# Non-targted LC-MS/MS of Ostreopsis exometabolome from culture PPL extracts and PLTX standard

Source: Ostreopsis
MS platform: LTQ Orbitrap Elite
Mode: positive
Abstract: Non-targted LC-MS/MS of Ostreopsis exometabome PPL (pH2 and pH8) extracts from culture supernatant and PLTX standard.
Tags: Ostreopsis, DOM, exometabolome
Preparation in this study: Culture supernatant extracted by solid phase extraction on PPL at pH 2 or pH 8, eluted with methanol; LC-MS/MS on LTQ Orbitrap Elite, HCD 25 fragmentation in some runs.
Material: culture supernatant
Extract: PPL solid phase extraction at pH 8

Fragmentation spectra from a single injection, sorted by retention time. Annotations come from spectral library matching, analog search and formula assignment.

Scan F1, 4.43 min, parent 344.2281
89.0594	1.00 <C4H9O2+>
107.0701	0.08 <C4H11O3+>
133.0858	0.67 <C6H13O3+>
177.1119	0.09 <C8H17O4+>
344.2241	0.15 <precursor>
Annotation: [M+NH4]+ of C14H30O8: heptaethylene glycol, OCCOCCOCCOCCOCCOCCOCCO. Class: Organooxygen compounds.
Structure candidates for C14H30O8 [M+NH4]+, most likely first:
heptaethylene glycol, OCCOCCOCCOCCOCCOCCOCCO 95%
something else 5%

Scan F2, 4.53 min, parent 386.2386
87.0438	0.30 <C4H7O2+>
89.0594	0.59 <C4H9O2+>
103.0387	1.00 <C4H7O3+>
103.0752	0.05 <C5H11O2+>
107.0701	0.08 <C4H11O3+>
121.0858	0.04 <C5H13O3+>
122.0713	0.03
131.0702	0.18 <C6H11O3+>
133.0859	0.56 <C6H13O3+>
147.0648	0.10 <C6H11O4+>
163.0965	0.05 <C7H15O4+>
175.0968	0.08 <C8H15O4+>
177.1122	0.07 <C8H17O4+>
207.1226	0.04 <C9H19O5+>
386.2383	0.09 <precursor>
Annotation: C16H36NO9+; most likely C16H32O9 as [M+NH4]+. No structure assigned. Class: Carboxylic acids and derivatives.
Structure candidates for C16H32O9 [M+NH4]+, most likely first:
CCOC(=O)COCCOCCOCCOCCOCCOCCO 47%
COC(=O)CCOCCOCCOCCOCCOCCOCCO 4%
OCCOCCOCCOC=COCCOCCOCCOCCO (in silico) 3%
something else 46%

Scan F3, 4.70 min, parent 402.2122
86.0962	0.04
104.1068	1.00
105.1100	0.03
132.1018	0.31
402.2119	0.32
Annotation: Precursor ion composition C19H32NO8+; no structure assigned.

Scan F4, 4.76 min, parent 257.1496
110.0600	0.01 <C6H8NO+>
119.0603	0.01 <C7H7N2+>
124.0755	0.02 <C7H10NO+>
137.0710	0.01 <C7H9N2O+>
149.1071	0.01
151.0864	0.02 <C8H11N2O+>
153.1021	0.03 <C8H13N2O+>
155.0813	0.01
161.1073	0.10 <C10H13N2+ (C2H8O4 lost)>
165.1022	0.08 <C9H13N2O+ (C3H8O3 lost)>
175.0866	0.01 <C10H11N2O+ (C2H10O3 lost)>
179.1178	0.07 <C10H15N2O+ (C2H6O3 lost)>
181.0971	0.01 <C9H13N2O2+ (C3H8O2 lost)>
189.1022	0.03 <C11H13N2O+ (CH8O3 lost)>
191.1177	0.01 <C11H15N2O+ (CH6O3 lost)>
193.1334	0.11 <C11H17N2O+ (CH2O2 + H2O lost)>
194.1180	0.01
207.1127	0.22 <C11H15N2O2+ (CH6O2 lost)>
210.0998	0.01
211.1442	0.01
212.1290	0.01
221.1284	0.05 <C12H17N2O2+ (2 H2O lost)>
225.1232	0.17 <C11H17N2O3+ (CH4O lost)>
239.1389	0.09 <C12H19N2O3+ (H2O lost)>
242.1253	0.01
257.1493	1.00 <precursor>
Annotation: C12H21N2O4+; most likely C12H20N2O4 as [M+H]+. No structure assigned.

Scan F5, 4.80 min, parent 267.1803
69.0696	0.05 <C5H9+>
81.0696	0.10 <C6H9+>
87.0438	0.10 <C4H7O2+>
89.0594	1.00 <C4H9O2+>
99.0802	0.51 <C6H11O+>
107.0700	0.09 <C4H11O3+>
117.0909	0.04 <C6H13O2+>
133.0858	0.64 <C6H13O3+>
151.0964	0.22 <C6H15O4+>
267.1779	0.04 <precursor>
Annotation: C12H27O6+; most likely C12H26O6 as [M+H]+. No structure assigned.

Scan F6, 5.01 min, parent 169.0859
79.0539	0.04
81.0695	0.27 <C6H9+ (C3H4O3 lost)>
95.0850	0.05 <C7H11+ (C2H2O3 lost)>
99.0436	0.04 <C5H7O2+ (C4H6O lost)>
109.0644	1.00 <C7H9O+ (C2H4O2 lost)>
109.1008	0.06
111.0437	0.14 <C6H7O2+ (C3H6O lost)>
123.0801	0.61 <C8H11O+ (CH2O2 lost)>
123.1165	0.06
127.0749	0.08 <C7H11O2+ (C2H2O lost)>
141.0696	0.06
141.0907	0.07 <C8H13O2+ (CO lost)>
151.0753	0.07 <C9H11O2+ (H2O lost)>
151.1114	0.06
154.0765	0.04
169.0859	0.55 <precursor>
Annotation: The ion is C9H13O3+.
Structure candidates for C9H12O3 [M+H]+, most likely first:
3-methyl-2-(3-oxobutyl)-2H-furan-5-one, CC(=O)CCC1OC(=O)C=C1C 9%
Epoxyoxophorone, CC1(C)CC(=O)C2OC2(C)C1=O 4%
2-(3-oxobutyl)cyclopentane-1,3-dione, CC(=O)CCC1C(=O)CCC1=O 3%
CC(=O)CCC1=C(C)COC1=O (in silico) 3%
something else 81%

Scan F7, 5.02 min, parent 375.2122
86.0597	1.00 <C4H8NO+>
98.0598	0.05 <C5H8NO+>
123.0795	0.04
140.1069	0.04 <C8H14NO+>
154.0861	0.60 <C8H12NO2+>
158.1176	0.04 <C8H16NO2+>
167.0815	0.11 <C8H11N2O2+>
172.0965	0.14 <C8H14NO3+>
199.1071	0.15 <C9H15N2O3+>
200.0915	0.32 <C9H14NO4+>
244.1538	0.09 <C12H22NO4+>
339.1897	0.05
357.2018	0.34 <C17H29N2O6+ (H2O lost)>
Annotation: C17H31N2O7+; most likely C17H30N2O7 as [M+H]+. No structure assigned. Class: Carboxylic acids and derivatives.

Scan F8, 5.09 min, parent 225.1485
83.0488	0.04
123.0803	0.07 <C8H11O+>
125.0595	0.43 <C7H9O2+>
145.1010	0.03
151.0752	0.23 <C9H11O2+ (C4H10O lost)>
163.1116	1.00 <C11H15O+ (C2H6O2 lost)>
181.1222	0.09 <C11H17O2+ (C2H4O lost)>
189.1272	0.03
207.1376	0.06 <C13H19O2+ (H2O lost)>
225.1475	0.14 <precursor>
Annotation: The ion is C13H21O3+.

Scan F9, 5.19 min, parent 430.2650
87.0438	0.57 <C4H7O2+>
89.0594	0.70 <C4H9O2+>
91.0569	0.04
98.9840	0.07
103.0387	1.00 <C4H7O3+>
103.0751	0.06 <C5H11O2+>
104.1068	0.32
107.0702	0.08 <C4H11O3+>
113.0594	0.04 <C6H9O2+>
120.0807	0.04
121.0858	0.06 <C5H13O3+>
122.0708	0.08
131.0703	0.20 <C6H11O3+>
132.1019	0.08
133.0858	0.52 <C6H13O3+>
147.0647	0.11 <C6H11O4+>
163.0961	0.04 <C7H15O4+>
175.0958	0.07 <C8H15O4+>
176.9767	0.05
177.1125	0.07 <C8H17O4+>
360.0289	0.04
412.2203	0.03
Annotation: The ion is C18H40NO10+. Class: Carboxylic acids and derivatives.

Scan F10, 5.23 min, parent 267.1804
69.0696	0.19 <C5H9+>
71.0489	0.09 <C4H7O+>
73.0282	0.31 <C3H5O2+>
81.0696	0.41 <C6H9+>
83.0853	0.10 <C6H11+>
87.0438	0.28 <C4H7O2+>
87.0803	0.03
89.0595	0.43 <C4H9O2+>
99.0802	1.00 <C6H11O+>
107.0702	0.13 <C4H11O3+>
122.0714	0.03
131.1067	0.09 <C7H15O2+>
143.1067	0.58 <C8H15O2+>
161.1171	0.04
187.1332	0.03
Annotation: C12H27O6+; most likely C12H26O6 as [M+H]+. No structure assigned. Class: Organooxygen compounds.
Structure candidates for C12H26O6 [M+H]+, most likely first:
CCC(CO)(COCCO)COCCOCCO (in silico) 9%
2-[2,2-bis(2-hydroxyethoxymethyl)butoxy]ethanol, CCC(COCCO)(COCCO)COCCO 3%
something else 88%

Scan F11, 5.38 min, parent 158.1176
76.0390	0.42 <C2H6NO2+ (C6H10 lost)>
83.0852	0.15 <C6H11+ (C2H5NO2 lost)>
125.0023	0.02
130.0650	0.02
143.0839	0.01
158.1173	1.00 <precursor>
Annotation: C8H16NO2+; most likely C8H15NO2 as [M+H]+. No structure assigned. Class: Carboxylic acids and derivatives.
Structure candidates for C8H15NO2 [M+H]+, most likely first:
N-cyclohexylglycine, O=C(O)CNC1CCCCC1 38%
something else 62%

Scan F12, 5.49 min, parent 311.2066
69.0696	0.05 <C5H9+>
81.0696	0.10 <C6H9+>
87.0438	0.13 <C4H7O2+>
89.0594	1.00 <C4H9O2+>
99.0802	0.50 <C6H11O+>
107.0700	0.09 <C4H11O3+>
117.0908	0.04
131.0703	0.04 <C6H11O3+>
133.0858	0.38 <C6H13O3+>
151.0962	0.05 <C6H15O4+>
177.1121	0.07 <C8H17O4+>
195.1226	0.09 <C8H19O5+>
Annotation: C14H31O7+; most likely C14H30O7 as [M+H]+. No structure assigned. Class: Organooxygen compounds.
Structure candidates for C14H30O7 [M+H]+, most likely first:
CCC(CO)(CO)COCCOCCOCCOCCO 49%
something else 51%

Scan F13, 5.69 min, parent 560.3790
93.0697	0.19 <C7H9+>
95.0853	0.17 <C7H11+>
102.0548	0.61 <C4H8NO2+>
122.0964	0.23 <C8H12N+>
138.1278	0.26 <C9H16N+>
144.0655	0.37 <C6H10NO3+>
182.1176	0.56 <C10H16NO2+>
190.1226	0.47 <C12H16NO+>
210.1123	0.18 <C11H16NO3+>
212.1283	0.18 <C11H18NO3+>
226.1436	0.37 <C12H20NO3+>
252.1594	0.20 <C14H22NO3+>
294.2065	0.23 <C17H28NO3+>
400.3208	0.26 <C26H42NO2+>
418.3326	0.34
426.3448	0.18
428.3167	0.20 <C27H42NO3+>
436.3424	0.59 <C26H46NO4+>
444.3523	0.34
446.3260	0.54 <C27H44NO4+>
452.3143	0.17
462.3611	0.51
464.3371	0.40 <C27H46NO5+ (C2H8O4 lost)>
470.3271	0.20 <C29H44NO4+ (H10O5 lost)>
488.3367	0.40 <C29H46NO5+ (H8O4 lost)>
506.3473	0.56 <C29H48NO6+ (3 H2O lost)>
524.3579	1.00 <C29H50NO7+ (2 H2O lost)>
542.3687	0.22 <C29H52NO8+ (H2O lost)>
Annotation: C29H54NO9+; most likely C29H53NO9 as [M+H]+. No structure assigned.

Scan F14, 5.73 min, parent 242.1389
81.0697	0.06 <C6H9+>
84.0441	1.00 <C4H6NO+>
85.0281	0.07 <C4H5O2+>
86.0598	0.30 <C4H8NO+>
93.0696	0.03
95.0853	0.13 <C7H11+>
97.0645	0.07 <C6H9O+>
98.0598	0.16 <C5H8NO+>
99.0802	0.09 <C6H11O+>
102.0547	0.08 <C4H8NO2+>
121.0648	0.03
123.0804	0.12 <C8H11O+>
126.0549	0.26 <C6H8NO2+>
139.0754	0.06 <C8H11O2+>
140.0704	0.03
141.0910	0.10 <C8H13O2+>
150.1277	0.08 <C10H16N+ (C2H4O4 lost)>
168.0655	0.41 <C8H10NO3+ (C4H10O lost)>
178.1226	0.46 <C11H16NO+ (CH2O2 + H2O lost)>
182.1175	0.09 <C10H16NO2+ (C2H4O2 lost)>
196.1332	0.07 <C11H18NO2+ (CH2O2 lost)>
206.1174	0.07 <C12H16NO2+ (2 H2O lost)>
224.1278	0.08 <C12H18NO3+ (H2O lost)>
242.1383	0.65 <precursor>
Annotation: The ion is C12H20NO4+.

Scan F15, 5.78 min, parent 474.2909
87.0437	0.30 <C4H7O2+>
89.0593	0.63 <C4H9O2+>
103.0386	1.00 <C4H7O3+>
103.0750	0.05 <C5H11O2+>
104.0416	0.03
107.0699	0.06 <C4H11O3+>
122.0712	0.03
131.0699	0.13 <C6H11O3+>
133.0856	0.50 <C6H13O3+>
147.0649	0.09 <C6H11O4+>
163.0957	0.04
175.0963	0.05 <C8H15O4+>
177.1119	0.07 <C8H17O4+>
Annotation: C20H44NO11+; most likely C20H40O11 as [M+NH4]+. No structure assigned.
Structure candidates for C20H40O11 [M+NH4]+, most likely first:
CCOC(=O)COCCOCCOCCOCCOCCOCCOCCOCCO (in silico) 19%
something else 81%

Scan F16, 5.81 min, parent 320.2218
81.0697	0.03 <C6H9+>
88.0393	0.03
93.0697	0.05 <C7H9+>
95.0853	0.04 <C7H11+>
96.0807	0.03 <C6H10N+>
100.0392	0.03
102.0549	0.03 <C4H8NO2+>
105.0695	0.03 <C8H9+>
107.0853	0.05 <C8H11+>
109.1010	0.02
110.0963	0.14 <C7H12N+>
119.0855	0.03
121.1012	0.03
131.0853	0.03
133.1013	0.05 <C10H13+>
136.1118	0.06 <C9H14N+>
145.1014	0.05 <C11H13+>
152.1070	0.07 <C9H14NO+>
164.1073	0.03
196.1344	0.02
242.1901	0.16 <C17H24N+ (C2H6O3 lost)>
260.2009	0.51 <C17H26NO+ (C2H4O2 lost)>
278.2113	0.77 <C17H28NO2+ (C2H2O lost)>
284.2003	0.03
302.2106	0.14 <C19H28NO2+ (H2O lost)>
320.2219	1.00 <precursor>
Annotation: The ion is C19H30NO3+.

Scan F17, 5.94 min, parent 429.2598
107.0491	0.09 <C7H7O+>
119.0855	0.10 <C9H11+>
121.0647	0.09 <C8H9O+>
124.0757	0.22 <C7H10NO+>
136.1121	0.13 <C9H14N+>
144.0656	0.09 <C6H10NO3+>
147.1169	0.35 <C11H15+>
148.0758	0.30 <C9H10NO+>
149.0598	0.11 <C9H9O2+>
149.1324	0.12 <C11H17+>
164.1436	0.09 <C11H18N+>
165.1275	0.12 <C11H17O+>
166.0863	0.70 <C9H12NO2+>
175.1117	0.18 <C12H15O+>
183.1129	0.10 <C9H15N2O2+>
184.0969	0.24 <C9H14NO3+>
192.1384	0.27 <C12H18NO+>
201.1236	0.10 <C9H17N2O3+>
202.1075	0.31 <C9H16NO4+>
210.1489	0.11 <C12H20NO2+>
357.2174	0.13 <C21H29N2O3+ (H8O4 lost)>
364.2119	0.10 <C20H30NO5+ (CH7NO2 lost)>
375.2278	0.44 <C21H31N2O4+ (3 H2O lost)>
382.2224	0.10 <C20H32NO6+ (CH5NO lost)>
393.2383	1.00 <C21H33N2O5+ (2 H2O lost)>
394.2436	0.16
411.2488	0.74 <C21H35N2O6+ (H2O lost)>
412.2532	0.12
Annotation: C21H37N2O7+; most likely C21H36N2O7 as [M+H]+. No structure assigned.

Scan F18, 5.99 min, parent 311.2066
69.0696	0.17 <C5H9+>
71.0489	0.06 <C4H7O+>
73.0282	0.28 <C3H5O2+>
81.0697	0.33 <C6H9+>
83.0853	0.07 <C6H11+>
87.0438	0.27 <C4H7O2+>
89.0595	1.00 <C4H9O2+>
99.0802	0.91 <C6H11O+>
100.0835	0.03
107.0700	0.10 <C4H11O3+>
131.1066	0.09 <C7H15O2+>
133.0859	0.67 <C6H13O3+>
134.0891	0.03
143.1066	0.55 <C8H15O2+>
151.0965	0.20 <C6H15O4+>
161.1172	0.04 <C8H17O3+>
204.1368	0.05
Annotation: C14H31O7+; most likely C14H30O7 as [M+H]+. No structure assigned. Class: Organooxygen compounds.
Structure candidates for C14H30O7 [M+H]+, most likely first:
CCC(CO)(COCCO)COCCOCCOCCO (in silico) 16%
CCC(CO)(CO)COCCOCCOCCOCCO 7%
something else 77%

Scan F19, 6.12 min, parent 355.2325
69.0699	0.05 <C5H9+>
73.0283	0.04
81.0697	0.12 <C6H9+>
83.0488	0.04
87.0437	0.10 <C4H7O2+>
89.0594	1.00 <C4H9O2+>
91.0571	0.26
99.0801	0.52 <C6H11O+>
107.0702	0.11 <C4H11O3+>
117.0909	0.05 <C6H13O2+>
131.0702	0.03
133.0858	0.64 <C6H13O3+>
143.1063	0.04
151.0967	0.05 <C6H15O4+>
177.1116	0.04
193.1086	0.05
251.0180	0.04
268.9797	0.06
285.0094	0.14
293.1719	0.04
303.0200	0.09
337.0173	0.06
Annotation: C16H35O8+; most likely C16H34O8 as [M+H]+. No structure assigned. Class: Organooxygen compounds.
Structure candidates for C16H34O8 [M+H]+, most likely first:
CCC(CO)(COCCOCCO)COCCOCCOCCO (in silico) 15%
something else 85%

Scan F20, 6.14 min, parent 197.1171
93.0696	0.05 <C7H9+>
107.0853	0.21 <C8H11+ (C3H6O3 lost)>
133.1011	0.24 <C10H13+ (CH2O2 + H2O lost)>
135.1167	0.39 <C10H15+ (CH2O3 lost)>
137.0960	0.03 <C9H13O+ (C2H4O2 lost)>
151.1116	0.05 <C10H15O+ (CH2O2 lost)>
161.0960	0.24 <C11H13O+ (2 H2O lost)>
179.1065	1.00 <C11H15O2+ (H2O lost)>
197.1173	0.68 <precursor>
Annotation: [M+H]+, C11H16O3, CC1(C)CC(O)CC2(C)OC(=O)C=C12, Loliolide [level 2]. (Organoheterocyclic compounds > Benzofurans)
